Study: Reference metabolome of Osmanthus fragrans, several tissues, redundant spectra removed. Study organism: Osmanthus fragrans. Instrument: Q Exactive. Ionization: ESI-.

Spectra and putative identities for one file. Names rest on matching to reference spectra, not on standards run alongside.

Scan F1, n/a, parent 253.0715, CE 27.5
134.0373 100 C8H6O2-•
59.0137 84 C2H3O2-
211.0609 71 C10H11O5- loss of C2H2O
193.0505 50 C10H9O4- loss of C2H4O2
149.0606 32 C9H9O2-
165.0557 11 C9H9O3- loss of C3H4O3
150.0319 10 C8H6O3-•
193.0707 8
72.9930 6 C2HO3-
178.0271 5
Annotation: Ion formula C12H13O6-; adduct and structure open. Likely class: Phenylpropanoic acids.

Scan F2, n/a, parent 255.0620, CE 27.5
127.0512 100 C5H7N2O2-
255.0620 59 C10H11N2O6- (precursor)
109.0407 17 C5H5N2O-
209.0566 16 C9H9N2O4- loss of CH2O2
98.0247 16 C4H4NO2-
166.0506 14 C8H8NO3- loss of C2H3NO3
138.0196 14 C6H4NO3-
183.0773 11 C8H11N2O3- loss of C2O3
165.0667 11 C8H9N2O2- loss of C2H2O4
211.0724 10 C9H11N2O4- loss of CO2
227.0671 9 C9H11N2O5- loss of CO
112.0404 8 C5H6NO2-
194.9276 7
122.0609 7 C7H8NO-
83.0137 7 C4H3O2-
82.0297 6 C4H4NO-
193.0614 6 C9H9N2O3- loss of CH2O3
128.0354 5 C5H6NO3-
Annotation: Formula only (level 4): ion C10H11N2O6-; adduct uncertain.

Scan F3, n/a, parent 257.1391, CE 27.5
59.0137 100 C2H3O2-
257.1391 37 C13H21O5- (precursor)
Annotation: Ion C13H21O5-, likely [M-H]- of C13H22O5; structure open.

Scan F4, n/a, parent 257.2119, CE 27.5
257.2120 100 C15H29O3- (precursor)
75.0087 5 C2H3O3-
211.2062 2
113.0969 2 C7H13O-
127.1128 2 C8H15O-
59.0136 2 C2H3O2-
239.2017 2 C15H27O2- loss of H2O
74.0246 1
125.0973 1 C8H13O-
196.9240 1
197.9035 1
221.8434 1
255.1973 1
203.9735 1
133.1382 1
137.0249 1
229.8311 1
Annotation: Ion formula C15H29O3-; adduct and structure open.

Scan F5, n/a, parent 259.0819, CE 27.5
99.0451 100 C5H7O2-
67.0188 64 C4H3O-
95.0502 40 C6H7O-
69.0345 37 C4H5O-
127.0399 24 C6H7O3-
111.0087 23 C5H3O3-
101.0243 18 C4H5O3-
139.0035 15
59.0137 12 C2H3O2-
181.0504 11 C9H9O4- loss of C2H6O3
68.9980 10 C3HO2-
113.0608 8 C6H9O2-
139.0400 8 C7H7O3-
121.0294 7 C7H5O2-
213.0770 6 C10H13O5- loss of CH2O2
259.0804 5 C11H15O7- (precursor)
165.0554 5 C9H9O3- loss of C2H6O4
Annotation: Best ion formula, uncertain: C11H15O7-.

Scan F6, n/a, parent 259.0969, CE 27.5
139.0399 100 C7H7O3-
95.0501 54 C6H7O-
93.0344 26 C6H5O-
259.0969 13 C15H15O4- (precursor)
121.0294 11 C7H5O2-
111.0450 6 C6H7O2-
Annotation: Ion C15H15O4-, likely [M-H]- of C15H16O4; structure open.
Chance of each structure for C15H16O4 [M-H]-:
O=C(CC1CC=CC1=O)OCCc1ccc(O)cc1 (0.27)
not listed (0.73)

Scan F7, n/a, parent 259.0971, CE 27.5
139.0399 100 C7H7O3-
95.0502 55 C6H7O-
93.0345 28 C6H5O-
259.0970 14 C15H15O4- (precursor)
121.0294 11 C7H5O2-
111.0451 6 C6H7O2-
Annotation: Ion C15H15O4-, likely [M-H]- of C15H16O4; structure open.
Chance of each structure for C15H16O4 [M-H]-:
O=C(CC1CC=CC1=O)OCCc1ccc(O)cc1 (0.27)
not listed (0.73)

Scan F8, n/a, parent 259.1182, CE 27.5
155.1076 100 C9H15O2-
217.1078 96 C10H17O5- loss of C2H2O
199.0972 39 C10H15O4- loss of C2H4O2
259.1181 23 C12H19O6- (precursor)
171.1025 21 C9H15O3- loss of C3H4O3
59.0137 18 C2H3O2-
137.0974 7 C9H13O-
218.1117 5
Annotation: Ion formula C12H19O6-; adduct and structure open.

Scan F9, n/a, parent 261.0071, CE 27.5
261.0071 100 C9H9O7S- (precursor)
181.0505 82 C9H9O4- loss of SO3
119.0502 42 C8H7O-
163.0399 32 C9H7O3- loss of H2O4S
135.0452 26 C8H7O2-
219.1235 21
93.0345 20 C6H5O-
199.0068 13 C8H7O4S- loss of CH2O3
72.9930 12 C2HO3-
59.0137 8 C2H3O2-
215.0017 8 C8H7O5S- loss of CH2O2
79.9573 7
Annotation: Ion formula C9H9O7S-; adduct and structure open.

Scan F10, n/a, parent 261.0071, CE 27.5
261.0072 100 C9H9O7S- (precursor)
181.0505 76 C9H9O4- loss of SO3
219.1235 46
119.0501 39 C8H7O-
163.0399 32 C9H7O3- loss of H2O4S
135.0452 26 C8H7O2-
96.9695 21
78.9589 21
93.0345 20 C6H5O-
59.0137 16 C2H3O2-
199.0069 16 C8H7O4S- loss of CH2O3
72.9931 12 C2HO3-
87.0450 12
201.1128 9
79.9573 8
215.0015 8 C8H7O5S- loss of CH2O2
120.9965 5 C3H5O3S-
96.9603 4 HO4S-
Annotation: Ion formula C9H9O7S-; adduct and structure open.

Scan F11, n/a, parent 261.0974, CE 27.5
173.0452 100 C7H9O5- loss of C4H8O2
87.0450 38 C4H7O2-
93.0345 25 C6H5O-
261.0974 18 C11H17O7- (precursor)
137.0242 6 C7H5O3-
59.0137 5 C2H3O2-
111.0451 5 C6H7O2-
155.0351 5 C7H7O4-
219.1232 5
67.0189 4 C4H3O-
Annotation: Ion formula C11H17O7-; adduct and structure open.

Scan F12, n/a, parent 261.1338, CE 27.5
219.1234 100 C10H19O5- loss of C2H2O
59.0137 34 C2H3O2-
261.1340 18 C12H21O6- (precursor)
201.1129 14 C10H17O4- loss of C2H4O2
143.1076 10 C8H15O2-
125.0969 5 C8H13O-
220.1269 5
157.1234 4 C9H17O2-
Annotation: Ion formula C12H21O6-; adduct and structure open.

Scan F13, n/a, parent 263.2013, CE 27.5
263.2011 100 C17H27O2- (precursor)
59.0138 9 C2H3O2-
245.1911 1 C17H25O- loss of H2O
71.0136 1 C3H3O2-
204.1133 1
61.9883 1
Annotation: Ion formula C17H27O2-; adduct and structure open.

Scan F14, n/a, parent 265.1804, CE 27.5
265.1803 100 C16H25O3- (precursor)
223.1337 12 C13H19O3- loss of C3H6
195.1387 12 C12H19O2- loss of C4H6O
59.0137 10 C2H3O2-
247.1698 9
189.1284 3 C13H17O- loss of C3H8O2
237.1851 2
256.1313 2
179.1442 2 C12H19O- loss of C4H6O2
167.1072 1 C10H15O2- loss of C6H10O
83.0502 1 C5H7O-
96.9599 1
205.1234 1 C13H17O2- loss of C3H8O
196.1465 1
224.1358 1
71.0139 1 C3H3O2-
221.1537 1
200.1440 1
Annotation: Ion C16H25O3-, likely [M-H]- of C16H26O3; structure open.

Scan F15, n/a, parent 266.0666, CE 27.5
132.0301 100 C4H6NO4-
88.0403 97 C3H6NO2-
266.0661 36 C12H12NO6- (precursor)
115.0036 17 C4H3O4-
151.0398 10 C8H7O3-
71.0137 9 C3H3O2-
78.9589 8
114.0197 5 C4H4NO3-
134.0471 5 C4H8NO4-
133.0288 4
222.0767 4
Annotation: Ion C12H12NO6-, likely [M-H]- of C12H13NO6; structure open.
Chance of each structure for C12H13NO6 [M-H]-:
2-[[2-(4-hydroxyphenyl)acetyl]amino]butanedioic acid, O=C(O)CC(NC(=O)Cc1ccc(O)cc1)C(=O)O (in silico) (0.22)
not listed (0.78)

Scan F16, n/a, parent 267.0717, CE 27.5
267.0716 100 C9H15O9- (precursor)
191.0559 83 C7H11O6- loss of C2H4O3
113.0244 43 C5H5O3-
85.0294 39 C4H5O2-
71.0138 31 C3H3O2-
59.0137 24 C2H3O2-
75.0086 17 C2H3O3-
87.0087 14 C3H3O3-
89.0245 12 C3H5O3-
99.0086 7 C4H3O3-
72.9929 5 C2HO3-
249.0617 5 C9H13O8- loss of H2O
95.0139 5 C5H3O2-
57.0342 4 C3H5O-
193.0608 4
117.0194 4 C4H5O4-
192.0589 4
Annotation: Ion formula C9H15O9-; adduct and structure open.

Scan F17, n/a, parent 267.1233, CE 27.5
59.0137 100 C2H3O2-
223.1335 56 C13H19O3- loss of CO2
267.1236 6 C14H19O5- (precursor)
Annotation: Ion C14H19O5-, likely [M-H]- of C14H20O5; structure open.

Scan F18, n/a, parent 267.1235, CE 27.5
59.0137 100 C2H3O2-
223.1337 53 C13H19O3- loss of CO2
267.1234 7 C14H19O5- (precursor)
Annotation: Ion C14H19O5-, likely [M-H]- of C14H20O5; structure open.

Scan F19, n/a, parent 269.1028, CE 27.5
59.0137 100 C2H3O2-
101.0244 41 C4H5O3-
68.9981 20 C3HO2-
209.0818 4 C11H13O4- loss of C2H4O2
Annotation: Ion C13H17O6-, likely [M-H]- of C13H18O6; structure open.

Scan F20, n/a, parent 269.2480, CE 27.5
269.2480 100 C17H33O2- (precursor)
73.0294 10 C3H5O2-
267.2327 8
239.2376 8
71.0137 7 C3H3O2-
69.0344 2 C4H5O-
87.0088 1
89.0244 1
59.0137 1 C2H3O2-
58.0058 1
255.2328 1 C16H31O2- loss of CH2
117.0338 1
251.2376 1
84.0213 1
227.8840 1
235.9704 1
237.2232 1 C16H29O- loss of CH4O
Annotation: Ion C17H33O2-, likely [M-H]- of C17H34O2; structure open.
Chance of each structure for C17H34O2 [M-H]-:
1-hydroxyheptadecan-2-one, CCCCCCCCCCCCCCCC(=O)CO (0.18)
3-hydroxyheptadecan-2-one, CCCCCCCCCCCCCCC(O)C(C)=O (0.03)
not listed (0.79)

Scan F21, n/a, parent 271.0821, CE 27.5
108.0216 100 C6H4O2-•
109.0299 12 C6H5O2-
71.0138 8 C3H3O2-
161.0453 6 C6H9O5-
101.0243 5 C4H5O3-
151.0398 4 C8H7O3-
Annotation: C12H16O7, seen as [M-H]-. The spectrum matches Arbutin, OCC1OC(Oc2ccc(O)cc2)C(O)C(O)C1O (MSI level 2). No standard was run, so an isomer is possible.

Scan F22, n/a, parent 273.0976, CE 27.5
95.0502 100 C6H7O-
127.0400 86 C6H7O3-
67.0188 56 C4H3O-
101.0243 54 C4H5O3-
99.0451 47 C5H7O2-
139.0036 37
135.0450 35 C8H7O2-
68.9981 26 C3HO2-
191.0560 21 C7H11O6- loss of C5H6O
121.0296 16 C7H5O2-
139.0398 15 C7H7O3-
111.0087 15 C5H3O3-
134.0373 10
93.0346 9 C6H5O-
173.0449 8
241.0710 8
165.0561 7 C9H9O3-
69.0346 6 C4H5O-
Annotation: Ion C12H17O7-, likely [M-H]- of C12H18O7; structure open.

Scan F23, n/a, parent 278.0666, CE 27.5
132.0301 100 C4H6NO4-
88.0403 25 C3H6NO2-
119.0501 20 C8H7O-
278.0664 14 C13H12NO6- (precursor)
115.0036 12 C4H3O4-
163.0397 7 C9H7O3-
114.0195 6 C4H4NO3-
71.0137 5 C3H3O2-
Annotation: Ion C13H12NO6-, likely [M-H]- of C13H13NO6; structure open.
Chance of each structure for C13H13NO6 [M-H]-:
N-Coumaroyl-aspartic acid, O=C(O)CC(NC(=O)C=Cc1ccc(O)cc1)C(=O)O (0.48)
not listed (0.52)

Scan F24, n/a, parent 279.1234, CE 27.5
139.0763 100 C8H11O2-
205.1230 37 C13H17O2- loss of C2H2O3
168.0789 26 C9H12O3-•
124.0529 19 C7H8O2-•
187.1125 19 C13H15O- loss of C2H4O4
122.0374 17 C7H6O2-•
57.0345 12 C3H5O-
279.1233 12 C15H19O5- (precursor)
137.0607 10 C8H9O2-
97.0295 8 C5H5O2-
125.0609 7 C7H9O2-
121.0659 6 C8H9O-
147.0829 6 C10H11O-
109.0657 5 C7H9O-
235.1335 5
109.0296 5 C6H5O2-
90.9858 5
140.0797 5
Annotation: Ion C15H19O5-, likely [M-H]- of C15H20O5; structure open.
Chance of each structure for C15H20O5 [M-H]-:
Phaseic acid, CC(C=CC1(O)C2(C)COC1(C)CC(=O)C2)=CC(=O)O (0.27)
CC(C=CC12OCC1(O)CC(=O)CC2(C)C)=CC(=O)O (0.04)
not listed (0.69)

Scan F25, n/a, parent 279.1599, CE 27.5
191.1439 100 C13H19O- loss of C3H4O3
279.1598 82 C16H23O4- (precursor)
235.1335 75
95.0501 27 C6H7O-
181.0867 25 C10H13O3- loss of C6H10O
192.1470 6
121.0661 6 C8H9O-
236.1373 5
93.0710 4 C7H9-
Annotation: Ion C16H23O4-, likely [M-H]- of C16H24O4; structure open.

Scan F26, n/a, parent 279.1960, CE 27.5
279.1961 100 C17H27O3- (precursor)
195.1387 14 C12H19O2- loss of C5H8O
223.1336 11 C13H19O3- loss of C4H8
261.1864 7 C17H25O2- loss of H2O
59.0137 6 C2H3O2-
96.9600 3
256.1311 3
61.9882 2
197.9021 2
88.0181 1
71.0139 1 C3H3O2-
205.1206 1
224.2593 1
252.2687 1
97.0655 1 C6H9O-
99.9383 1
Annotation: Ion formula C17H27O3-; adduct and structure open. Likely class: Fatty Acyls.

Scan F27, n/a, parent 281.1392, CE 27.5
281.1389 100 C15H21O5- (precursor)
237.1493 53 C14H21O3- loss of CO2
171.1177 35 C13H15-
123.0815 32 C8H11O-
87.0087 17 C3H3O3-
83.0502 16 C5H7O-
189.1283 13 C13H17O- loss of C2H4O4
57.0344 12 C3H5O-
201.1284 11 C14H17O- loss of CH4O4
207.1382 8
59.0136 7 C2H3O2-
121.0658 7 C8H9O-
111.0451 6 C6H7O2-
139.0764 6 C8H11O2-
163.0398 5 C9H7O3-
95.0501 5 C6H7O-
111.0814 5 C7H11O-
169.1021 5 C13H13-
Annotation: Ion C15H21O5-, likely [M-H]- of C15H22O5; structure open.
Chance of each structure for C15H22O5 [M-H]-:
CC(C=CC1(O)C2(C)COC1(C)CC(O)C2)=CC(=O)O (0.43)
CC(C=CC1CC2(CO2)CC(CC(=O)O)O1)=CCCO (0.09)
not listed (0.48)

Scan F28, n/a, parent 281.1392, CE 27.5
59.0137 100 C2H3O2-
187.1126 47 C13H15O- loss of C2H6O4
161.0970 23 C11H13O-
87.0086 17 C3H3O3-
219.1386 14 C14H19O2- loss of CH2O3
281.1391 8 C15H21O5- (precursor)
189.0918 7 C12H13O2- loss of C3H8O3
205.1232 6 C13H17O2- loss of C2H4O3
161.1327 6
71.0502 4 C4H7O-
Annotation: Ion C15H21O5-, likely [M-H]- of C15H22O5; structure open.

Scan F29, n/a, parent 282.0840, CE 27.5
150.0419 100 C5H4N5O- from *n1cnc2c(O)nc(=N)[nH]c21
282.0840 30 C10H12N5O5- (precursor)
133.0155 29
101.0243 11
108.0204 9 C4H2N3O-
107.0363 4 C4H3N4-
181.0718 4
Annotation: [M-H]-, C10H13N5O5, N=c1nc(O)c2ncn(C3OC(CO)C(O)C3O)c2[nH]1, Guanosine [level 2]
